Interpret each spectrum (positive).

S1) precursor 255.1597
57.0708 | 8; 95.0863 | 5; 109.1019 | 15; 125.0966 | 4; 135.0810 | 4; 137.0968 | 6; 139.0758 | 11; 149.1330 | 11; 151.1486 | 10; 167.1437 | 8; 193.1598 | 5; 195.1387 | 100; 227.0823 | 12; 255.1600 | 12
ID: The ion is C14H23O4+. RT = 724 s.
Annotated peaks: 57.0708: C4H9+ | 95.0863: C7H11+ | 109.1019: C8H13+ | 125.0966: C8H13O+ | 135.0810: C9H11O+ | 137.0968: C9H13O+ | 139.0758: C8H11O2+ | 149.1330: C11H17+ | 151.1486: C11H19+ | 167.1437: C11H19O+ (loss of C3H4O3) | 193.1598: C13H21O+ (loss of CH2O3) | 195.1387: C12H19O2+ (loss of C2H4O2) | 255.1600: C14H23O4+ (precursor)

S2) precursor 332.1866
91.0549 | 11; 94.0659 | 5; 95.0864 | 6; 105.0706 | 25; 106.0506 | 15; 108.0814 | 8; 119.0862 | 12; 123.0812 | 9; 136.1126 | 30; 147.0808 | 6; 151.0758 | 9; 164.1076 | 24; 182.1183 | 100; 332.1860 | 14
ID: The ion is C19H26NO4+. RT = 729 s.
Annotated peaks: 91.0549: C7H7+ | 94.0659: C6H8N+ | 95.0864: C7H11+ | 105.0706: C8H9+ | 106.0506: C3H8NO3+ | 108.0814: C7H10N+ | 119.0862: C9H11+ | 123.0812: C8H11O+ | 136.1126: C9H14N+ | 147.0808: C10H11O+ | 151.0758: C9H11O2+ | 164.1076: C10H14NO+ | 182.1183: C10H16NO2+ | 332.1860: C19H26NO4+ (precursor)

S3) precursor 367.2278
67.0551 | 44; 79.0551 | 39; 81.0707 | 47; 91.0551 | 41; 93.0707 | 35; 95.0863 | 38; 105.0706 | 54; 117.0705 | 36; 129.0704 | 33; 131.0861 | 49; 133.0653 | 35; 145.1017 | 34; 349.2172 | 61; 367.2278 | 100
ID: The ion is C24H31O3+. RT = 728 s.
Annotated peaks: 67.0551: C5H7+ | 79.0551: C6H7+ | 81.0707: C6H9+ | 91.0551: C7H7+ | 93.0707: C7H9+ | 95.0863: C7H11+ | 105.0706: C8H9+ | 117.0705: C9H9+ | 129.0704: C10H9+ | 131.0861: C10H11+ | 133.0653: C9H9O+ | 145.1017: C11H13+ | 349.2172: C24H29O2+ (loss of H2O) | 367.2278: C24H31O3+ (precursor)

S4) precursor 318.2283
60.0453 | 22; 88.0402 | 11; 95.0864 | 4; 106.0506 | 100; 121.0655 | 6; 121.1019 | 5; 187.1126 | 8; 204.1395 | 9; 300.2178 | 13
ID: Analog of 3-hydroxyhexadecanoyl serine (CCCCCCCCCCCCCC(O)CC(=O)NC(CO)C(=O)O); mass difference -42.0470, -C3H6. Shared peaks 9, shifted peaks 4. So [M+H]+ of C16H31NO5. Most simply C3H6 fewer (shorter chain), position undetermined. Treat the relationship as a lead only. RT = 728 s.
Annotated peaks: 60.0453: C2H6NO+ | 88.0402: C3H6NO2+ | 95.0864: C7H11+ | 106.0506: C3H8NO3+ | 121.1019: C9H13+ | 300.2178: C16H30NO4+ (loss of H2O)

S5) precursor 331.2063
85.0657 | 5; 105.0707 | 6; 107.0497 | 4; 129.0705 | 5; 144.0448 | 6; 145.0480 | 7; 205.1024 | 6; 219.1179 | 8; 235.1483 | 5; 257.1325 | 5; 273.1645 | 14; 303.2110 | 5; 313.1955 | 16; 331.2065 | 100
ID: Level 4: C24H27O+. RT = 723 s.
Annotated peaks: 85.0657: C5H9O+ | 105.0707: C8H9+ | 107.0497: C7H7O+ | 129.0705: C10H9+ | 205.1024: C16H13+ | 219.1179: C17H15+ | 235.1483: C18H19+ (loss of C6H8O) | 257.1325: C20H17+ (loss of C4H10O) | 273.1645: C21H21+ (loss of C3H6O) | 303.2110: C23H27+ (loss of CO) | 313.1955: C24H25+ (loss of H2O) | 331.2065: C24H27O+ (precursor)

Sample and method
Source: Bacillus amyloliquefaciens
MS platform: Q Exactive
Preparation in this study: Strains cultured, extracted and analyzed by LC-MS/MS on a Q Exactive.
Strain: GZYCT-4
Dataset: Tiny Earth JGI strains Batch 1
